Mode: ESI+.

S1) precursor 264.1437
56.048 : 23, 84.043 : 23, 96.043 : 32, 98.059 : 26, 109.026 : 26, 126.054 : 314 <C6H8NO2+>, 138.055 : 999 <C7H8NO2+>, 144.064 : 310 <C6H10NO3+>, 168.066 : 453 <C8H10NO3+ (C3H12O3 lost)>, 186.075 : 478 <C8H12NO4+ (C3H10O2 lost)>, 186.114 : 23, 204.087 : 383 <C8H14NO5+ (C3H8O lost)>, 264.144 : 23 <C11H22NO6+ precursor>
Call: Ion C11H22NO6+, likely [M+H]+ of C11H21NO6; structure open. Likely class: Organooxygen compounds. Estimated probability 0.99. Observed at 2.3 min.
Candidates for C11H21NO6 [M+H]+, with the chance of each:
  CC(=O)NC1C(OC(C)C)OC(CO)C(O)C1O (0.35)
  CCCOC1OC(CO)C(O)C(O)C1NC(C)=O (0.15)
  CCCOC1C(O)C(CO)OC(O)C1NC(C)=O (0.04)
  other (0.46)

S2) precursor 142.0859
43.018 : 100 <C2H3O+ (C5H9NO lost)>, 55.054 : 427 <C4H7+ (C3H5NO2 lost)>, 56.048 : 120, 56.942 : 579, 60.985 : 445, 67.053 : 85 <C5H7+ (C2H5NO2 lost)>, 70.065 : 85 <C4H8N+ (C3H4O2 lost)>, 70.957 : 65, 72.044 : 129 <C3H6NO+ (C4H6O lost)>, 72.937 : 90, 73.052 : 98, 83.048 : 244 <C5H7O+ (C2H5NO lost)>, 100.075 : 999 <C5H10NO+ (C2H2O lost)>, 102.131 : 62
Call: Composition C7H12NO2+; not identified further. Estimated probability 1.00. Observed at 2.4 min.
Candidates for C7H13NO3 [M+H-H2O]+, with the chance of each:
  C2:0 N-Acyl 5-aminovaleric acid, CC(=O)NCCCCC(=O)O (0.30)
  other (0.70)

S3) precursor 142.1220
43.017 : 118 <C2H3O+ (C6H13N lost)>, 44.049 : 318 <C2H6N+ (C6H10O lost)>, 55.054 : 999 <C4H7+ (C4H9NO lost)>, 56.942 : 53, 72.044 : 126 <C3H6NO+ (C5H10 lost)>, 73.053 : 105, 79.054 : 169 <C6H7+ (C2H9NO lost)>, 81.070 : 140 <C6H9+ (C2H7NO lost)>, 83.049 : 149 <C5H7O+ (C3H9N lost)>, 83.085 : 91 <C6H11+ (C2H5NO lost)>, 98.096 : 76 <C6H12N+ (C2H4O lost)>, 100.075 : 83 <C5H10NO+ (C3H6 lost)>, 107.083 : 62, 125.097 : 84 <C8H13O+ (NH3 lost)>
Call: Composition C8H16NO+; not identified further. Estimated probability 0.99. Observed at 2.5 min.

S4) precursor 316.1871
69.070 : 62 <C5H9+>, 72.081 : 999 <C4H10N+>, 86.096 : 116 <C5H12N+>, 89.107 : 178 <C4H13N2+>, 132.029 : 82 <C4H6NO4+>, 144.029 : 42 <C5H6NO4+>, 184.133 : 44 <C10H18NO2+>, 200.092 : 833 <C9H14NO4+>, 206.154 : 34, 224.166 : 51, 280.190 : 36, 298.201 : 162, 299.160 : 161 <C14H23N2O5+ (NH3 lost)>, 316.186 : 159 <C14H26N3O5+ precursor>
Call: Ion C14H26N3O5+, likely [M+H]+ of C14H25N3O5; structure open. Likely class: Carboxylic acids and derivatives. Estimated probability 0.98. Observed at 2.5 min.
Candidates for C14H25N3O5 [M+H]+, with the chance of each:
  CC(C)CC(NC(=O)C1OC1C(=O)O)C(=O)NCCCCN (0.37)
  CCC(C)C(NC(=O)C1OC1C(=O)O)C(=O)NCCCCN (0.11)
  other (0.52)

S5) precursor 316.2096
69.069 : 72 <C5H9+>, 72.081 : 999 <C4H10N+>, 85.064 : 71 <C5H9O+>, 86.096 : 88 <C5H12N+>, 89.107 : 220, 111.080 : 87 <C7H11O+>, 132.029 : 74 <C4H6NO4+>, 139.075 : 115 <C8H11O2+>, 200.091 : 767 <C9H14NO4+>, 206.154 : 73 <C13H20NO+>, 224.164 : 129 <C13H22NO2+ (C3H8O3 lost)>, 280.190 : 74 <C16H26NO3+ (2 H2O lost)>, 298.201 : 700 <C16H28NO4+ (H2O lost)>, 299.160 : 81
Call: Level 4: C16H29NO5 | [M+H]+. Observed at 2.6 min.

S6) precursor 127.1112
41.038 : 414 <C3H5+ (C5H10O lost)>, 43.017 : 999 <C2H3O+ (C6H12 lost)>, 43.053 : 246 <C3H7+ (C5H8O lost)>, 53.037 : 167, 54.946 : 141, 55.054 : 339 <C4H7+ (C4H8O lost)>, 55.934 : 389, 57.033 : 400 <C3H5O+ (C5H10 lost)>, 67.055 : 359 <C5H7+ (C3H8O lost)>, 71.047 : 55, 71.929 : 95, 77.038 : 127, 83.083 : 69, 96.961 : 68
Call: Ion C8H15O+, likely [M+H]+ of C8H14O; structure open. Estimated probability 0.90. Observed at 2.6 min.
Candidates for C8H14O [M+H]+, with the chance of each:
  2-ethyl-2-hexenal, CCCC=C(C=O)CC (0.19)
  4-Octen-3-one, CCCC=CC(=O)CC (0.09)
  Oct-1-en-3-one, C=CC(=O)CCCCC (0.06)
  other (0.66)

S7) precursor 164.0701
55.054 : 34, 56.057 : 77, 58.038 : 75, 80.014 : 77, 91.054 : 118 <C7H7+ (C2H3NO2 lost)>, 93.057 : 55, 103.052 : 31, 104.142 : 37, 118.065 : 999 <C8H8N+ (CH2O2 lost)>, 120.043 : 48 <C7H6NO+ (C2H4O lost)>, 146.060 : 723 <C9H8NO+ (H2O lost)>, 147.044 : 69 <C9H7O2+ (NH3 lost)>, 149.045 : 61, 164.070 : 74 <C9H10NO2+ precursor>
Call: Ion C9H10NO2+, likely [M+H]+ of C9H9NO2; structure open. Estimated probability 0.92. Observed at 2.8 min.

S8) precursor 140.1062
42.033 : 222 <C2H4N+ (C6H10O lost)>, 43.017 : 514 <C2H3O+ (C6H11N lost)>, 61.008 : 429, 66.004 : 280, 67.054 : 416 <C5H7+ (C3H7NO lost)>, 68.999 : 424, 79.054 : 277 <C6H7+ (C2H7NO lost)>, 81.071 : 317 <C6H9+ (C2H5NO lost)>, 94.027 : 406, 98.060 : 415 <C5H8NO+ (C3H6 lost)>, 98.982 : 279, 122.097 : 999 <C8H12N+ (H2O lost)>, 125.085 : 266, 140.107 : 669 <C8H14NO+ precursor>
Call: Composition C8H14NO+; not identified further. Estimated probability 0.96. Observed at 3.0 min.

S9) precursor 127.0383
41.037 : 48 <C3H5+ (C3H2O3 lost)>, 43.017 : 999 <C2H3O+ (C4H4O2 lost)>, 53.038 : 197 <C4H5+ (C2H2O3 lost)>, 55.934 : 71, 65.038 : 265 <C5H5+ (CH2O3 lost)>, 67.017 : 188 <C4H3O+ (C2H4O2 lost)>, 68.996 : 453 <C3HO2+ (C3H6O lost)>, 71.049 : 224 <C4H7O+ (C2O2 lost)>, 81.032 : 45 <C5H5O+ (CH2O2 lost)>, 85.028 : 100 <C4H5O2+ (C2H2O lost)>, 87.007 : 199 <C3H3O3+ (C3H4 lost)>, 99.044 : 195 <C5H7O2+ (CO lost)>, 109.028 : 201 <C6H5O2+ (H2O lost)>, 127.038 : 540 <C6H7O3+ precursor>
Call: Composition C6H7O3+; not identified further. Likely class: Pyrans. Estimated probability 0.99. Observed at 3.1 min.

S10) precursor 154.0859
67.053 : 907 <C5H7+ (C3H5NO2 lost)>, 67.091 : 28, 68.049 : 342 <C4H6N+ (C4H6O2 lost)>, 69.033 : 85 <C4H5O+ (C4H7NO lost)>, 110.061 : 353 <C6H8NO+ (C2H4O lost)>, 112.111 : 469, 126.089 : 80, 136.076 : 999 <C8H10NO+ (H2O lost)>, 141.992 : 94
Call: Composition C8H12NO2+; not identified further. Estimated probability 0.95. Observed at 3.3 min.
Candidates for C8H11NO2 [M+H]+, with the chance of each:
  2-methyl-4,5,6,7-tetrahydro-1,3-benzoxazol-4-ol, Cc1nc2c(o1)CCCC2O (0.12)
  other (0.88)

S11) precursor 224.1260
58.063 : 177, 69.949 : 52, 77.039 : 128 <C6H5+>, 79.053 : 67 <C6H7+>, 91.054 : 263 <C7H7+>, 93.070 : 999 <C7H9+>, 93.120 : 29, 97.945 : 37, 119.047 : 147, 121.064 : 334 <C8H9O+>, 137.965 : 91, 146.058 : 146, 165.053 : 281 <C9H9O3+ (C3H9N lost)>, 165.077 : 26
Call: Composition C12H18NO3+; not identified further. Estimated probability 1.00. Observed at 3.3 min.
Candidates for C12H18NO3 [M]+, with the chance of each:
  tyrosine betaine, C[N+](C)(C)C(Cc1ccc(O)cc1)C(=O)O (0.10)
  C[N+](C)(C)CC(OC(=O)O)c1ccccc1 (in silico) (0.05)
  other (0.85)

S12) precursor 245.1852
41.038 : 999 <C3H5+>, 41.059 : 70, 41.067 : 43, 44.048 : 707 <C2H6N+>, 56.964 : 748, 57.003 : 32, 71.073 : 66, 82.052 : 180, 85.027 : 312 <C4H5O2+>, 85.932 : 150, 86.095 : 672 <C5H12N+>, 111.053 : 134, 120.080 : 343 <C8H10N+>
Call: Ion C12H25N2O3+, likely [M+H]+ of C12H24N2O3; structure open. Likely class: Carboxylic acids and derivatives. Estimated probability 0.91. Observed at 3.4 min.
Candidates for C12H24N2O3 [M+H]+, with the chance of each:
  Leucylleucine, CC(C)CC(N)C(=O)NC(CC(C)C)C(=O)O (0.13)
  other (0.87)

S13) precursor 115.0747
41.038 : 198 <C3H5+ (C3H6O2 lost)>, 42.033 : 133, 43.017 : 46 <C2H3O+ (C4H8O lost)>, 55.054 : 39, 55.946 : 43, 56.049 : 50, 67.054 : 71 <C5H7+ (CH4O2 lost)>, 69.070 : 999 <C5H9+ (CH2O2 lost)>, 73.064 : 168 <C4H9O+ (C2H2O lost)>, 85.929 : 43, 96.961 : 21, 97.063 : 72 <C6H9O+ (H2O lost)>, 115.075 : 93 <C6H11O2+ precursor>
Call: Ion C6H11O2+, likely [M+H]+ of C6H10O2; structure open. Likely class: Lactones. Estimated probability 0.90. Observed at 3.8 min.
Candidates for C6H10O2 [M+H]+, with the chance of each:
  Caprolactone, O=C1CCCCCO1 (0.38)
  5-Hexanolide, CC1CCCC(=O)O1 (0.07)
  Gamma-Caprolactone, CCC1CCC(=O)O1 (0.05)
  other (0.50)

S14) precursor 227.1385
44.049 : 96 <C2H6N+>, 68.049 : 444 <C4H6N+>, 69.033 : 108 <C4H5O+>, 70.065 : 226 <C4H8N+>, 84.044 : 112 <C4H6NO+>, 86.061 : 27, 86.096 : 999 <C5H12N+>, 87.044 : 86 <C4H7O2+>, 100.114 : 49, 113.002 : 56, 114.054 : 234 <C5H8NO2+>, 181.075 : 119, 181.134 : 186 <C10H17N2O+ (CH2O2 lost)>, 227.140 : 82 <C11H19N2O3+ precursor>
Call: Ion C11H19N2O3+, likely [M+H]+ of C11H18N2O3; structure open. Likely class: Carboxylic acids and derivatives. Estimated probability 0.89. Observed at 3.9 min.
Candidates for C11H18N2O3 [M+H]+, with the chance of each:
  CC(C)CC1NC(=O)C2C(O)CCN2C1=O (0.06)
  CCC(C)C1NC(=O)C2C(O)CCN2C1=O (0.06)
  CC(C)CC1N=C(O)C2CCC(O)N2C1=O (0.05)
  Staphyloamide A, CCC(C)C1NC(=O)C2(O)CCCN2C1=O (0.04)
  other (0.79)

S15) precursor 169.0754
55.945 : 39, 65.039 : 113 <C5H5+>, 89.038 : 102 <C7H5+ (C4H4N2 lost)>, 115.054 : 999 <C9H7+ (C2H2N2 lost)>, 140.048 : 76 <C10H6N+ (CH3N lost)>, 141.056 : 42, 142.064 : 69 <C10H8N+ (HCN lost)>, 167.063 : 55, 169.075 : 143 <C11H9N2+ precursor>
Call: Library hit: Norharman; C11H8N2; [M+H]+; c1ccc2c(c1)[nH]c1cnccc12. Regioisomers cannot be ruled out by MS2. (Indoles and derivatives). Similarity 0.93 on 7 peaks. Observed at 3.9 min.

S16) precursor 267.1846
91.055 : 471 <C7H7+>, 94.063 : 74, 117.071 : 794 <C9H9+>, 120.081 : 274 <C8H10N+>, 129.071 : 79 <C10H9+>, 132.081 : 163 <C9H10N+>, 134.096 : 659 <C9H12N+>, 135.100 : 123, 146.096 : 192 <C10H12N+>, 175.122 : 161 <C11H15N2+ (C7H8 lost)>, 222.128 : 78 <C16H16N+ (C2H7N lost)>, 231.065 : 93, 250.158 : 88 <C18H20N+ (NH3 lost)>, 267.185 : 999 <C18H23N2+ precursor>
Call: Composition C18H23N2+; not identified further. Estimated probability 1.00. Observed at 4.0 min.

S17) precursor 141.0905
41.038 : 758 <C3H5+>, 43.017 : 577 <C2H3O+ (C6H10O lost)>, 43.054 : 281 <C3H7+ (C5H6O2 lost)>, 55.018 : 267 <C3H3O+ (C5H10O lost)>, 55.054 : 220 <C4H7+ (C4H6O2 lost)>, 57.033 : 999 <C3H5O+ (C5H8O lost)>, 69.069 : 353 <C5H9+ (C3H4O2 lost)>, 71.012 : 228 <C3H3O2+ (C5H10 lost)>, 79.054 : 263 <C6H7+ (C2H6O2 lost)>, 95.085 : 264 <C7H11+ (CH2O2 lost)>, 97.063 : 265, 97.084 : 221, 98.961 : 194, 99.079 : 188 <C6H11O+ (C2H2O lost)>
Call: Composition C8H13O2+; not identified further. Estimated probability 0.99. Observed at 4.0 min.

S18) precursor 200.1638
41.038 : 191 <C3H5+>, 43.017 : 811 <C2H3O+>, 43.054 : 167 <C3H7+>, 55.017 : 115 <C3H3O+>, 55.054 : 281 <C4H7+>, 57.033 : 697 <C3H5O+>, 67.054 : 93 <C5H7+>, 69.069 : 999 <C5H9+>, 71.013 : 70 <C3H3O2+>, 71.049 : 238 <C4H7O+>, 95.085 : 156 <C7H11+>, 97.065 : 214 <C6H9O+>, 105.068 : 68 <C8H9+ (C3H13NO2 lost)>, 140.105 : 91
Call: Composition C11H22NO2+; not identified further. Estimated probability 0.96. Observed at 4.1 min.

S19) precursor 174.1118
43.017 : 33 <C2H3O+>, 43.054 : 31 <C3H7+>, 44.049 : 54 <C2H6N+>, 86.096 : 999 <C5H12N+ (C3H4O3 lost)>, 93.034 : 61, 96.961 : 49, 101.939 : 54, 114.965 : 25, 115.971 : 27, 128.106 : 126 <C7H14NO+ (CH2O2 lost)>, 132.101 : 124 <C6H14NO2+ (C2H2O lost)>, 132.951 : 37, 146.060 : 50
Call: Neutral formula C8H15NO3 ([M+H]+); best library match N-acetyl-l-leucine, SMILES CC(O)=NC(CC(C)C)C(=O)O. No standard was run, so an isomer is possible. Compound class: Carboxylic acids and derivatives. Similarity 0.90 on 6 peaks. Observed at 4.1 min.

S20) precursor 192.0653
58.064 : 333, 65.038 : 91 <C5H5+>, 91.052 : 424, 101.038 : 460 <C8H5+ (C2H5NO3 lost)>, 101.069 : 28, 102.033 : 250 <C7H4N+ (C3H6O3 lost)>, 104.049 : 643 <C7H6N+ (C3H4O3 lost)>, 105.069 : 244 <C8H9+ (C2HNO3 lost)>, 112.954 : 55, 128.049 : 999 <C9H6N+ (CH2O2 + H2O lost)>, 128.073 : 27
Call: Ion C10H10NO3+, likely [M+H]+ of C10H9NO3; structure open. Likely class: Phenylpropanoic acids. Estimated probability 0.99. Observed at 4.2 min.
Candidates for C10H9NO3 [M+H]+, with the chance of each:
  (2-oxo-2,3-dihydro-1H-indol-3-yl)acetic acid, O=C(O)CC1C(O)=Nc2ccccc21 (0.30)
  other (0.70)

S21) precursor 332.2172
56.048 : 148 <C3H6N+>, 74.060 : 173 <C3H8NO+>, 86.096 : 816 <C5H12N+>, 102.055 : 244 <C4H8NO2+>, 120.065 : 999 <C4H10NO3+>, 143.118 : 925 <C7H15N2O+>, 144.101 : 165 <C7H14NO2+>, 152.107 : 68 <C9H14NO+>, 162.112 : 662 <C7H16NO3+>, 171.112 : 50 <C8H15N2O2+>, 172.097 : 125 <C8H14NO3+>, 215.139 : 103 <C10H19N2O3+>, 272.160 : 223 <C12H22N3O4+ (C3H8O lost)>, 314.210 : 66
Call: Ion C15H30N3O5+, likely [M+H]+ of C15H29N3O5; structure open. Likely class: Carboxylic acids and derivatives. Estimated probability 1.00. Observed at 4.3 min.

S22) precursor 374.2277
86.098 : 48, 118.084 : 28, 130.049 : 22, 148.060 : 53 <C5H10NO4+>, 157.133 : 136 <C8H17N2O+>, 172.097 : 166 <C8H14NO3+>, 185.128 : 102 <C9H17N2O2+>, 190.107 : 999 <C8H16NO4+>, 245.919 : 24, 261.143 : 37, 303.190 : 74 <C14H27N2O5+ (C3H5NO lost)>, 315.928 : 49, 357.061 : 35, 374.228 : 106 <C17H32N3O6+ precursor>
Call: Ion C17H32N3O6+, likely [M+H]+ of C17H31N3O6; structure open. Likely class: Polypeptides. Estimated probability 0.96. Observed at 4.5 min.

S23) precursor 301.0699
133.114 : 63, 199.024 : 22, 208.995 : 40, 217.049 : 988 <C12H9O4+ (C4H4O2 lost)>, 217.125 : 34, 218.054 : 57, 233.080 : 68, 241.049 : 20, 243.027 : 49 <C13H7O5+ (C3H6O lost)>, 259.059 : 393 <C14H11O5+ (C2H2O lost)>, 259.854 : 33, 283.057 : 69, 301.070 : 999 <C16H13O6+ precursor>
Call: Composition C16H13O6+; not identified further. Estimated probability 1.00. Observed at 4.5 min.

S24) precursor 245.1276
40.928 : 72, 54.046 : 478, 54.071 : 43, 57.020 : 653, 70.065 : 740 <C4H8N+>, 70.957 : 262, 78.046 : 202 <C6H6+•>, 98.059 : 336 <C5H8NO+>, 103.055 : 209 <C8H7+>, 105.068 : 706, 105.135 : 34, 112.026 : 737 <C4H4N2O2+•>, 120.081 : 999 <C8H10N+>, 141.104 : 194
Call: Composition C14H17N2O2+; not identified further. Likely class: Carboxylic acids and derivatives. Estimated probability 1.00. Observed at 4.7 min.

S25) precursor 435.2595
147.077 : 89 <C5H11N2O3+>, 172.096 : 84 <C8H14NO3+>, 189.123 : 999 <C8H17N2O3+>, 219.149 : 47 <C13H19N2O+>, 231.174 : 37, 323.003 : 33, 336.191 : 164 <C17H26N3O4+ (C5H9NO lost)>, 364.020 : 55, 435.261 : 328 <C22H35N4O5+ precursor>
Call: Ion C22H35N4O5+, likely [M+H]+ of C22H34N4O5; structure open. Likely class: Carboxylic acids and derivatives. Estimated probability 0.96. Observed at 4.8 min.
Candidates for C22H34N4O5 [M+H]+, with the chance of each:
  CC(C)OC(=O)C(CCC(N)=O)NC(=O)C(Cc1ccccc1)NC(=O)C(N)C(C)C (in silico) (0.11)
  other (0.89)

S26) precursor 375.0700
72.081 : 33, 86.095 : 23, 188.112 : 32, 287.905 : 20, 297.039 : 713 <C16H9O6+ (C2H6O3 lost)>, 299.017 : 112, 339.050 : 999 <C18H11O7+ (2 H2O lost)>, 357.060 : 59 <C18H13O8+ (H2O lost)>
Call: Ion C18H15O9+, likely [M+H]+ of C18H14O9; structure open. Estimated probability 0.99. Observed at 5.1 min.

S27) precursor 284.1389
70.064 : 26 <C4H8N+>, 130.065 : 640 <C9H8N+>, 130.099 : 17, 132.079 : 30, 151.075 : 128 <C9H11O2+>, 170.057 : 24, 266.141 : 78, 284.139 : 999 <C16H18N3O2+ precursor>
Call: cyclo(L-Trp-L-Pro), O=C1NC(Cc2c[nH]c3ccccc23)C(=O)N2CCCC12 or a close isomer (C16H17N3O2, [M+H]+). Likely class: Carboxylic acids and derivatives. Estimated probability 0.94. Observed at 5.3 min.
Candidates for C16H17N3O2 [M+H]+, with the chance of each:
  cyclo(L-Trp-L-Pro), O=C1NC(Cc2c[nH]c3ccccc23)C(=O)N2CCCC12 (0.94)
  other (0.06)

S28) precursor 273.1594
41.038 : 846 <C3H5+>, 69.070 : 781 <C5H9+>, 115.054 : 255 <C9H7+>, 117.058 : 285 <C8H7N+•>, 118.065 : 999 <C8H8N+>, 129.069 : 160 <C10H9+>, 130.065 : 456 <C9H8N+>, 132.080 : 201 <C9H10N+>, 141.070 : 156 <C11H9+>, 143.074 : 411 <C10H9N+•>, 146.060 : 628 <C9H8NO+>, 158.060 : 239 <C10H8NO+>, 181.089 : 291 <C13H11N+•>, 200.071 : 164 <C12H10NO2+ (C4H11N lost)>
Call: Composition C16H21N2O2+; not identified further. Estimated probability 0.91. Observed at 5.4 min.

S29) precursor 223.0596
59.012 : 333 <C2H3O2+>, 67.933 : 277, 68.997 : 668 <C3HO2+>, 69.033 : 393 <C4H5O+>, 82.040 : 244, 89.038 : 639 <C7H5+>, 110.036 : 456 <C6H6O2+•>, 121.027 : 220, 134.037 : 271, 136.053 : 326, 138.030 : 283 <C7H6O3+•>, 140.046 : 398 <C7H8O3+•>, 163.036 : 296, 179.033 : 999 <C9H7O4+ (C2H4O lost)>
Call: Ion C11H11O5+, likely [M+H]+ of C11H10O5; structure open. Estimated probability 0.92. Observed at 5.4 min.

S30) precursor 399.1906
70.065 : 239 <C4H8N+>, 98.060 : 276 <C5H8NO+>, 125.024 : 294 <C6H5O3+>, 140.070 : 429 <C7H10NO2+>, 144.080 : 500 <C10H10N+>, 157.088 : 625 <C11H11N+•>, 170.096 : 200 <C12H12N+>, 171.104 : 471 <C12H13N+•>, 172.112 : 783 <C12H14N+>, 182.083 : 888 <C12H10N2+•>, 199.135 : 999 <C14H17N+•>, 214.158 : 326 <C15H20N+>, 240.138 : 319 <C16H18NO+>, 353.185 : 250 <C21H25N2O3+ (CH2O2 lost)>
Call: Ion C22H27N2O5+, likely [M+H]+ of C22H26N2O5; structure open. Estimated probability 0.87. Observed at 5.4 min.

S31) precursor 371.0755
225.053 : 72 <C14H9O3+>, 253.048 : 155 <C15H9O4+>, 254.057 : 146 <C15H10O4+•>, 267.028 : 228, 281.044 : 426 <C16H9O5+ (C3H6O3 lost)>, 282.053 : 181 <C16H10O5+•>, 295.023 : 82, 297.038 : 112 <C16H9O6+ (C3H6O2 lost)>, 299.054 : 74 <C16H11O6+ (C3H4O2 lost)>, 309.039 : 601 <C17H9O6+ (C2H6O2 lost)>, 310.046 : 479 <C17H10O6+•>, 327.049 : 539 <C17H11O7+ (C2H4O lost)>, 338.042 : 999 <C18H10O7+•>, 355.046 : 77 <C18H11O8+ (CH4 lost)>
Call: Ion C19H15O8+, likely [M+H]+ of C19H14O8; structure open. Estimated probability 0.99. Observed at 5.9 min.

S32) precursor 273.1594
69.068 : 106, 171.089 : 66, 173.108 : 91, 184.111 : 145 <C13H14N+ (C3H7NO2 lost)>, 188.070 : 310 <C11H10NO2+ (C5H11N lost)>, 200.142 : 85 <C14H18N+ (C2H3NO2 lost)>, 205.096 : 155 <C11H13N2O2+ (C5H8 lost)>, 212.139 : 72, 217.097 : 460 <C12H13N2O2+ (C4H8 lost)>, 223.053 : 77, 230.888 : 80, 238.123 : 57 <C16H16NO+ (H2O + NH3 lost)>, 256.133 : 999 <C16H18NO2+ (NH3 lost)>, 273.158 : 156 <C16H21N2O2+ precursor>
Call: Ion C16H21N2O2+, likely [M+H]+ of C16H20N2O2; structure open. Likely class: Indoles and derivatives. Estimated probability 0.94. Observed at 5.9 min.
Candidates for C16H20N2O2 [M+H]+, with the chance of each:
  CC(C)=CCc1cccc2[nH]cc(CC(N)C(=O)O)c12 (0.16)
  R-n-dmat, C=CC(C)(C)n1cc(CC(N)C(=O)O)c2ccccc21 (0.12)
  2-amino-3-[1-(3-methylbut-2-enyl)indol-3-yl]propanoic acid, CC(C)=CCn1cc(CC(N)C(=O)O)c2ccccc21 (0.04)
  7-(3-methylbut-2-enyl)-tryptophan, CC(C)=CCc1cccc2c(CC(N)C(=O)O)c[nH]c12 (0.04)
  CC(C)=CCc1ccc2c(CC(N)C(=O)O)c[nH]c2c1 (0.04)
  other (0.60)

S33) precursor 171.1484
44.991 : 225, 46.065 : 501 <C2H8N+>, 53.992 : 26, 55.054 : 284 <C4H7+>, 72.044 : 999 <C3H6NO+ (C6H13N lost)>, 83.086 : 138 <C6H11+ (C3H8N2O lost)>, 89.070 : 149 <C3H9N2O+ (C6H10 lost)>, 94.964 : 156
Call: 3-Cyclohexyl-1,1-dimethylurea, CN(C)C(=O)NC1CCCCC1 or a close isomer (C9H18N2O, [M+H]+). Likely class: Organic carbonic acids and derivatives. Estimated probability 0.94. Observed at 6.0 min.
Candidates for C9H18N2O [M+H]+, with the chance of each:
  3-Cyclohexyl-1,1-dimethylurea, CN(C)C(=O)NC1CCCCC1 (0.45)
  other (0.55)

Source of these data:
Sample origin: Aspergillus section Flavi
Acquired on: Agilent Quadrupole Time-of-Flight LC/MS
Sample metadata: time: 7 days; extract: isopropanol:ethyl acetate (1:3) with 1% formic acid; material: agar culture plugs; medium: Czapek yeast agar (CYA)
Dataset: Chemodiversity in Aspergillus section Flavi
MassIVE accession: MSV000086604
